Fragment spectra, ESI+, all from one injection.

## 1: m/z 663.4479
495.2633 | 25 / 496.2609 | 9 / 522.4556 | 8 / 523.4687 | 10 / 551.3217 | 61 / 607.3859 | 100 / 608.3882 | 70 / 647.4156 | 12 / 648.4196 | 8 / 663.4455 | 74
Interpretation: C42H64O4P+; most likely C42H63O4P as [M+H]+. No structure assigned. Likely class: Organic phosphoric acids and derivatives. RT 2109 s.
Candidates for C42H63O4P [M+H]+, with the chance of each: Tris(2,4-di-tert-butylphenyl)phosphate, CC(C)(C)c1ccc(OP(=O)(Oc2ccc(C(C)(C)C)cc2C(C)(C)C)Oc2ccc(C(C)(C)C)cc2C(C)(C)C)c(C(C)(C)C)c1 0.40; none of these 0.60
Fragment ions: 495.2633: C30H40O4P+; 551.3217: C34H48O4P+; 607.3859: C38H56O4P+ (C4H8 lost); 647.4156: C41H60O4P+ (CH4 lost); 663.4455: C42H64O4P+ (precursor)

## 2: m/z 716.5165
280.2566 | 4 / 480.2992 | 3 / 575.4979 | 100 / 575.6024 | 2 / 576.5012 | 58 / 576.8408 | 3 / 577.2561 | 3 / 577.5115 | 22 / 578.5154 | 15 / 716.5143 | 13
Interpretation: phosphatidylethanolamine; PE 34:2; C39H74NO8P; [M+H]+. RT 2112 s.
Fragment ions: 575.4979: C37H67O4+; 577.5115: C37H69O4+; 716.5143: C39H75NO8P+ (precursor)

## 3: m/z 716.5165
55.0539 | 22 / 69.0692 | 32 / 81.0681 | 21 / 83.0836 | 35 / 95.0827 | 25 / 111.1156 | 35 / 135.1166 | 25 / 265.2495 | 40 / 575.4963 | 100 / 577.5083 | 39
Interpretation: Fragments are those of a phosphatidylethanolamine. Mass fits PE 34:2, C39H74NO8P, as [M+H]+. RT 2113 s.
Fragment ions: 55.0539: C4H7+; 69.0692: C5H9+; 81.0681: C6H9+; 111.1156: C8H15+; 135.1166: C10H15+; 265.2495: C18H33O+; 575.4963: C37H67O4+

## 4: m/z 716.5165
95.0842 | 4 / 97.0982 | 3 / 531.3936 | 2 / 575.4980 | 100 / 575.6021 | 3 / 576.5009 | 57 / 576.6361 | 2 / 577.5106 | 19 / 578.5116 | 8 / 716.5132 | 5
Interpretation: Fragments are those of a phosphatidylethanolamine. Mass fits PE 34:2, C39H74NO8P, as [M+H]+. RT 2116 s.
Fragment ions: 575.4980: C37H67O4+; 577.5106: C37H69O4+; 716.5132: C39H75NO8P+ (precursor)

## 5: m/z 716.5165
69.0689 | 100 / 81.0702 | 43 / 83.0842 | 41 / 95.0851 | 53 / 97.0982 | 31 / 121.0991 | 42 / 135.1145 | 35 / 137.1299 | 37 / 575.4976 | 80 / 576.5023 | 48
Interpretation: phosphatidylethanolamine; PE 34:2; C39H74NO8P; [M+H]+. RT 2116 s.
Fragment ions: 69.0689: C5H9+; 81.0702: C6H9+; 83.0842: C6H11+; 95.0851: C7H11+; 121.0991: C9H13+; 575.4976: C37H67O4+

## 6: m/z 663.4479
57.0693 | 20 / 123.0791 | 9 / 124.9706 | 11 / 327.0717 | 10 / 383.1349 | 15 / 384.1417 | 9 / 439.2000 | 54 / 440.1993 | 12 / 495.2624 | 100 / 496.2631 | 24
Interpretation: Composition C42H64O4P+; not identified further. RT 2117 s.
Fragment ions: 57.0693: C4H9+; 123.0791: C8H11O+; 383.1349: C22H24O4P+; 439.2000: C26H32O4P+; 495.2624: C30H40O4P+

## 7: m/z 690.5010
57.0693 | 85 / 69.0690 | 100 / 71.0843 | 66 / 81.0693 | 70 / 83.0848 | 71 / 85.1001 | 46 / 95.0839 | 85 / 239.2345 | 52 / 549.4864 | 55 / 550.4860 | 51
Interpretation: Fragments are those of a phosphatidylethanolamine. Mass fits PE 32:1, C37H72NO8P, as [M+H]+. Only the total of carbons and double bonds is known. RT 2119 s.
Fragment ions: 57.0693: C4H9+; 69.0690: C5H9+; 71.0843: C5H11+; 81.0693: C6H9+; 83.0848: C6H11+; 85.1001: C6H13+; 95.0839: C7H11+; 239.2345: C16H31O+; 549.4864: C35H65O4+

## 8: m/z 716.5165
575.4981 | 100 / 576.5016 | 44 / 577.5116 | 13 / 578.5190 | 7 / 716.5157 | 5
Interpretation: phosphatidylethanolamine; PE 34:2; C39H74NO8P; [M+H]+. Sum composition; the individual chains are not resolved. RT 2120 s.
Fragment ions: 575.4981: C37H67O4+; 577.5116: C37H69O4+; 716.5157: C39H75NO8P+ (precursor)

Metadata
Species: Brachypodium distachyon
Acquired on: 6520 Quadrupole Time-of-Flight LC/MS
Preparation in this study: Nutrient solution centrifuged, 1.6 mL dried and redissolved in 100 uL water; 20 uL injected on C18 (Hypersil Gold AQ) column, water/acetonitrile formic acid gradient, Agilent 6520 qTOF, positive mode, m/z 100-1500.
Material: plant growth solution
Strain: Bd21 and SBW25
Study: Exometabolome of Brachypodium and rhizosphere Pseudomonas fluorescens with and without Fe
